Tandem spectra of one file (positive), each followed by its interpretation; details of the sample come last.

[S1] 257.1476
#1 (140.0684,100) C5H11NNaO2+
#2 (232.9283,10)
#3 (84.9600,10)
#4 (257.1478,8) C10H22N2NaO4+ (precursor)
#5 (234.9577,8)
#6 (89.0601,8) C4H9O2+
#7 (250.9389,6)
#8 (216.9505,6)
#9 (204.9340,4)
#10 (158.9280,4)
What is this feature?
Composition C10H22N2NaO4+; not identified further. Confidence 0.96. It comes off at 0.2 min.

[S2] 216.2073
#1 (128.1071,100) C7H14NO+ (loss of C4H12N2)
#2 (72.0811,83) C4H10N+
#3 (216.2074,56) C11H26N3O+ (precursor)
#4 (199.1806,41) C11H23N2O+ (loss of NH3)
#5 (145.1337,17) C7H17N2O+ (loss of C4H9N)
#6 (116.0707,9)
#7 (84.0810,9) C5H10N+
#8 (129.1105,7)
#9 (142.1228,6) C8H16NO+ (loss of C3H10N2)
#10 (200.1840,6)
Identity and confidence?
C11H26N3O+; most likely C11H25N3O as [M+H]+. No structure assigned. Likely class: Carboximidic acids and derivatives. Confidence 0.99. It comes off at 0.3 min.
Structure candidates for C11H25N3O [M+H]+, most likely first: 11% CCCC(=O)NCCCNCCCCN (in silico) | 4% N-[3-(4-aminobutylamino)propyl]-2-methylpropanamide, CC(C)C(=O)NCCCNCCCCN (in silico) | 85% not listed

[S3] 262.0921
#1 (180.0657,100) C9H10NO3+ (loss of CH6O4)
#2 (97.0286,68) C5H5O2+
#3 (226.0713,57) C10H12NO5+ (loss of 2 H2O)
#4 (262.0922,51) C10H16NO7+ (precursor)
#5 (81.0338,50) C5H5O+
#6 (216.0872,43) C9H14NO5+ (loss of CH2O2)
#7 (244.0820,41) C10H14NO6+ (loss of H2O)
#8 (84.0446,40) C4H6NO+
#9 (131.0580,37)
#10 (130.0501,28) C5H8NO3+
Which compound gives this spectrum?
Composition C10H16NO7+; not identified further. Confidence 0.94. It comes off at 0.3 min.

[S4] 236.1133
#1 (218.1027,100) C9H16NO5+ (loss of H2O)
#2 (200.0919,37) C9H14NO4+ (loss of 2 H2O)
#3 (182.0814,21) C9H12NO3+ (loss of 3 H2O)
#4 (138.0551,21) C7H8NO2+ (loss of C2H10O4)
#5 (236.1131,16) C9H18NO6+ (precursor)
#6 (126.0551,14) C6H8NO2+
#7 (98.0602,14) C5H8NO+
#8 (86.0602,13) C4H8NO+
#9 (87.0442,13) C4H7O2+
#10 (219.1062,12)
Identity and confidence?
C9H18NO6+; most likely C9H17NO6 as [M+H]+. No structure assigned. Likely class: Organooxygen compounds. Confidence 0.99. It comes off at 0.3 min.

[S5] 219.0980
#1 (72.0811,100) C4H10N+
#2 (148.0606,91) C5H10NO4+ (loss of C3H5NO)
#3 (130.0500,32) C5H8NO3+ (loss of C3H7NO2)
#4 (84.0446,23) C4H6NO+
#5 (102.0551,18) C4H8NO2+
#6 (86.0966,12) C5H12N+
#7 (90.0551,10) C3H8NO2+
#8 (120.0656,10) C4H10NO3+ (loss of C4H5NO2)
#9 (84.0810,8) C5H10N+
#10 (219.0981,8) C8H15N2O5+ (precursor)
Identity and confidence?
C8H15N2O5+; most likely C8H14N2O5 as [M+H]+. No structure assigned. Confidence 1.00. It comes off at 0.3 min.
Structure candidates for C8H14N2O5 [M+H]+, most likely first: 43% Alanine glutamate, CC(N)C(=O)NC(CCC(=O)O)C(=O)O | 3% N-lactoylglutamine, CC(O)C(=O)NC(CCC(N)=O)C(=O)O | 54% not listed

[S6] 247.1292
#1 (72.0811,100) C4H10N+
#2 (84.0810,36) C5H10N+
#3 (148.0606,30) C5H10NO4+ (loss of C5H9NO)
#4 (230.1017,16)
#5 (112.0507,12)
#6 (130.0500,11) C5H8NO3+
#7 (86.0966,11) C5H12N+
#8 (247.1287,11) C10H19N2O5+ (precursor)
#9 (147.0765,9) C5H11N2O3+
#10 (129.1023,9) C6H13N2O+
What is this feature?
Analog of Leu-Glu (CC(C)CC(N)C(=O)NC(CCC(=O)O)C(=O)O); mass difference -14.0157, -CH2. Likely C10H18N2O5, observed as [M+H]+. The link is tentative. It comes off at 0.3 min.

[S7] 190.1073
#1 (72.0811,100) C4H10N+
#2 (130.0500,80) C5H8NO3+ (loss of C3H8O)
#3 (126.0915,43) C7H12NO+ (loss of CH2O2 + H2O)
#4 (131.0451,29)
#5 (84.0810,28) C5H10N+
#6 (190.1064,28) C8H16NO4+ (precursor)
#7 (84.0446,24) C4H6NO+
#8 (130.0863,19) C6H12NO2+ (loss of C2H4O2)
#9 (128.0707,18) C6H10NO2+ (loss of C2H6O2)
#10 (87.0442,16) C4H7O2+
Identity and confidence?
Composition C8H16NO4+; not identified further. Likely class: Carboxylic acids and derivatives. Confidence 1.00. It comes off at 0.3 min.

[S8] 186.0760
#1 (116.0707,100) C5H10NO2+ (loss of C3H2O2)
#2 (70.0655,27) C4H8N+
#3 (72.0811,24) C4H10N+
#4 (138.0551,23) C7H8NO2+ (loss of CH4O2)
#5 (126.0551,22) C6H8NO2+ (loss of C2H4O2)
#6 (84.0446,15) C4H6NO+
#7 (144.0657,13) C6H10NO3+ (loss of C2H2O)
#8 (84.0810,13) C5H10N+
#9 (128.0707,11) C6H10NO2+ (loss of C2H2O2)
#10 (186.0765,7) C8H12NO4+ (precursor)
Annotation?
Composition C8H12NO4+; not identified further. Confidence 1.00. It comes off at 0.4 min.

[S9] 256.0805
#1 (124.0395,100) C6H6NO2+
#2 (196.0720,30) C10H12O4+•
#3 (84.0810,25) C5H10N+
#4 (126.0551,14) C6H8NO2+
#5 (110.0715,13)
#6 (70.0655,9) C4H8N+
#7 (130.0865,8)
#8 (137.0460,8)
#9 (123.0554,7)
#10 (125.0430,7)
Best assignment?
Composition C11H14NO6+; not identified further. Confidence 0.99. It comes off at 0.4 min.
Structure candidates, most likely first: 30% ribosylnicotinic acid, O=C([O-])c1ccc[n+](C2OC(CO)C(O)C2O)c1 as [M]+ | 4% O=C([O-])c1ccc[n+](C2OCC(O)C(O)C2O)c1 as [M+H]+ | 66% not listed

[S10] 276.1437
#1 (138.0551,100) C7H8NO2+
#2 (230.1389,58) C11H20NO4+ (loss of CH2O2)
#3 (258.1334,51) C12H20NO5+ (loss of H2O)
#4 (276.1438,50) C12H22NO6+ (precursor)
#5 (86.0966,44) C5H12N+
#6 (132.1020,27) C6H14NO2+
#7 (126.0551,27) C6H8NO2+
#8 (144.0657,20) C6H10NO3+
#9 (88.0394,18) C3H6NO2+
#10 (168.0657,18)
Which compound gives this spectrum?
Composition C12H22NO6+; not identified further. Likely class: Carboxylic acids and derivatives. Confidence 1.00. It comes off at 0.4 min.
Structure candidates for C12H23NO7 [M+H-H2O]+, most likely first: 25% CC(C)CC(NC(C=O)C(O)C(O)C(O)CO)C(=O)O | 6% CC(C)CC(NCC(=O)C(O)C(O)C(O)CO)C(=O)O | 69% not listed

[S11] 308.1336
#1 (272.1127,100) C12H18NO6+ (loss of 2 H2O)
#2 (244.1180,81) C11H18NO5+ (loss of CH2O2 + H2O)
#3 (290.1231,58) C12H20NO7+ (loss of H2O)
#4 (262.1285,56) C11H20NO6+ (loss of CH2O2)
#5 (86.0966,47) C5H12N+
#6 (210.1127,41) C11H16NO3+ (loss of CH6O5)
#7 (308.1332,40) C12H22NO8+ (precursor)
#8 (164.1072,37) C10H14NO+
#9 (253.1185,20)
#10 (164.0824,19) C10H12O2+•
Which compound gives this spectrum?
C12H22NO8+; most likely C12H21NO8 as [M+H]+. No structure assigned. Likely class: Carboxylic acids and derivatives. Confidence 0.99. It comes off at 0.4 min.
Structure candidates for C12H21NO8 [M+H]+, most likely first: 14% CC(C)CC(NC(=O)C1OC(O)C(O)C(O)C1O)C(=O)O (in silico) | 3% CCC(C)C(NC(=O)C1OC(O)C(O)C(O)C1O)C(=O)O (in silico) | 83% not listed

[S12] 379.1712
#1 (325.1390,100) C15H21N2O6+ (loss of 3 H2O)
#2 (164.1072,44) C10H14NO+
#3 (86.0966,36) C5H12N+
#4 (200.1281,36) C10H18NO3+
#5 (343.1500,20) C15H23N2O7+ (loss of 2 H2O)
#6 (326.1427,19)
#7 (229.1187,15) C10H17N2O4+
#8 (72.0812,14) C4H10N+
#9 (84.0810,11) C5H10N+
#10 (81.0337,11) C5H5O+
Which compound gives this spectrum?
C15H27N2O9+; most likely C15H26N2O9 as [M+H]+. No structure assigned. Likely class: Carboxylic acids and derivatives. Confidence 0.96. It comes off at 0.4 min.

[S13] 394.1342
#1 (179.0341,100) C9H7O4+
#2 (311.1596,42)
#3 (339.1551,40)
#4 (151.0393,38) C8H7O3+
#5 (178.0501,36) C9H8NO3+
#6 (164.1073,36) C10H14NO+
#7 (196.0606,35) C9H10NO4+
#8 (86.0966,30) C5H12N+
#9 (150.0551,24) C8H8NO2+
#10 (238.0712,23)
What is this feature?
C15H24NO11+; most likely C15H23NO11 as [M+H]+. No structure assigned. Confidence 1.00. It comes off at 0.4 min.
Structure candidates for C15H23NO11 [M+H]+, most likely first: 13% CC(=O)NC1C(O)CC(O)(C(=O)O)OC1C(OC(C)=O)C(O)COC(C)=O | 5% CC(=O)NC(C(O)CC(=O)C(=O)O)C(O)C(OC(C)=O)C(O)COC(C)=O | 4% CC(=O)NC1C(O)CC(O)(C(=O)O)OC1C(O)C(COC(C)=O)OC(C)=O | 78% not listed

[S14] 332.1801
#1 (72.0812,100) C4H10N+
#2 (171.1494,57) C9H19N2O+
#3 (86.0966,44) C5H12N+
#4 (147.0766,43) C5H11N2O3+
#5 (129.1024,34) C6H13N2O+
#6 (84.0810,29) C5H10N+
#7 (130.0500,27) C5H8NO3+
#8 (199.1443,23) C10H19N2O2+
#9 (128.0707,20) C6H10NO2+
#10 (157.1339,18) C8H17N2O+
What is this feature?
C14H26N3O6+; most likely C14H25N3O6 as [M+H]+. No structure assigned. Confidence 0.98. It comes off at 0.5 min.
Structure candidates for C14H25N3O6 [M+H]+, most likely first: 16% Val-Val-Asp, CC(C)C(N)C(=O)NC(C(=O)NC(CC(=O)O)C(=O)O)C(C)C | 84% not listed

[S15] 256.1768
#1 (256.1769,100) C11H22N5O2+ (precursor)
#2 (197.1286,80) C10H17N2O2+ (loss of CH5N3)
#3 (169.1338,22) C9H17N2O+ (loss of C2H5N3O)
#4 (239.1505,14) C11H19N4O2+ (loss of NH3)
#5 (198.1321,10)
#6 (70.0655,6) C4H8N+
#7 (84.0810,6) C5H10N+
#8 (86.0966,5) C5H12N+
#9 (98.0602,5) C5H8NO+
#10 (60.0561,3)
What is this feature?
C11H22N5O2+; most likely C11H21N5O2 as [M+H]+. No structure assigned. Likely class: Carboxylic acids and derivatives. Confidence 0.98. It comes off at 0.5 min.
Structure candidates for C11H21N5O2 [M+H]+, most likely first: 18% CC(C)C1NC(=O)C(CCCNC(=N)N)NC1=O (in silico) | 82% not listed

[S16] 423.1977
#1 (339.1555,100) C16H23N2O6+ (loss of CH8O4)
#2 (86.0966,46) C5H12N+
#3 (387.1773,42) C17H27N2O8+ (loss of 2 H2O)
#4 (164.1073,41) C10H14NO+
#5 (84.0810,40) C5H10N+
#6 (129.1024,32) C6H13N2O+
#7 (230.1393,20) C11H20NO4+
#8 (340.1584,19)
#9 (369.1651,18) C17H25N2O7+ (loss of 3 H2O)
#10 (370.1760,16) C17H26N2O7+•
Identity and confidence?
C17H31N2O10+; most likely C17H30N2O10 as [M+H]+. No structure assigned. Likely class: Carboxylic acids and derivatives. Confidence 0.95. It comes off at 0.5 min.
Structure candidates for C17H30N2O10 [M+H]+, most likely first: 14% N-Fructosyl isoleucylglutamate, CCC(C)C(NCC1(O)OCC(O)C(O)C1O)C(=O)NC(CCC(=O)O)C(=O)O | 10% CC(C)CC(NCC(=O)C(O)C(O)C(O)CO)C(=O)NC(CCC(=O)O)C(=O)O (in silico) | 76% not listed

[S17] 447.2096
#1 (86.0966,100) C5H12N+
#2 (187.0715,53) C7H11N2O4+
#3 (215.1394,35) C10H19N2O3+
#4 (243.1341,32) C11H19N2O4+
#5 (72.0812,23) C4H10N+
#6 (84.0446,19) C4H6NO+
#7 (102.0551,13) C4H8NO2+
#8 (241.0821,13) C10H13N2O5+
#9 (205.0824,12) C7H13N2O5+
#10 (129.1022,10) C6H13N2O+
What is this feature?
C18H31N4O9+; most likely C18H30N4O9 as [M+H]+. No structure assigned. Likely class: Polypeptides. Confidence 0.99. It comes off at 0.5 min.
Structure candidates for C18H30N4O9 [M+H]+, most likely first: 11% CCC(C)C(N)C(=O)NC(CCC(=O)O)C(=O)NC(CCC(=O)O)C(=O)NCC(=O)O (in silico) | 4% CC(C)CC(N)C(=O)NC(CCC(=O)O)C(=O)NC(CCC(=O)O)C(=O)NCC(=O)O (in silico) | 85% not listed

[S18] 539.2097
#1 (126.0551,100) C6H8NO2+
#2 (138.0551,92) C7H8NO2+
#3 (168.0657,70) C8H10NO3+
#4 (204.0869,52) C8H14NO5+
#5 (150.0552,29) C8H8NO2+
#6 (210.0763,29) C10H12NO4+
#7 (186.0763,27) C8H12NO4+
#8 (84.0446,20) C4H6NO+
#9 (109.0285,19) C6H5O2+
#10 (144.0657,17) C6H10NO3+
Annotation?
C21H34N2O14, [M+H]+: (NAG)(DAM)-None or an isomer (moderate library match). C(OC(C)=O)C1OC(O)C(NC(C)=O)C(OC(C)C(=O)O)C1OC1OC(CO)C(O)C(O)C1NC(C)=O. Class: Organic oxygen compounds / Organooxygen compounds. It comes off at 0.5 min.

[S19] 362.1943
#1 (86.0966,100) C5H12N+
#2 (187.1443,65) C9H19N2O2+
#3 (215.1394,29) C10H19N2O3+
#4 (201.1234,25) C9H17N2O3+
#5 (129.1024,19) C6H13N2O+
#6 (120.0657,18) C4H10NO3+
#7 (84.0810,17) C5H10N+
#8 (200.1398,16) C9H18N3O2+
#9 (148.0606,14) C5H10NO4+
#10 (197.1286,13) C10H17N2O2+
Best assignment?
C15H28N3O7+; most likely C15H27N3O7 as [M+H]+. No structure assigned. Likely class: Polypeptides. Confidence 0.97. It comes off at 0.5 min.
Structure candidates for C15H27N3O7 [M+H]+, most likely first: 12% Leu-Thr-Glu, CC(C)CC(N)C(=O)NC(C(=O)NC(CCC(=O)O)C(=O)O)C(C)O | 9% Ile-Thr-Glu, CCC(C)C(N)C(=O)NC(C(=O)NC(CCC(=O)O)C(=O)O)C(C)O | 79% not listed

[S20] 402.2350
#1 (72.0812,100) C4H10N+
#2 (86.0966,68) C5H12N+
#3 (133.0608,38) C4H9N2O3+
#4 (171.1130,36) C8H15N2O2+
#5 (70.0656,34) C4H8N+
#6 (143.1182,31) C7H15N2O+
#7 (232.1293,28) C9H18N3O4+
#8 (129.1025,26) C6H13N2O+
#9 (84.0810,25) C5H10N+
#10 (156.0771,25) C6H10N3O2+
What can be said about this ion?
C17H32N5O6+; most likely C17H31N5O6 as [M+H]+. No structure assigned. Confidence 0.95. It comes off at 0.5 min.

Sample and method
Sample origin: Mus musculus
Mass spectrometer: Q Exactive
Method: C18 UHPLC, Q Exactive, positive mode
Material: feces
Strain: C57BL/6N
Project: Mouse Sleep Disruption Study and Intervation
Tags: Sleep Disruption
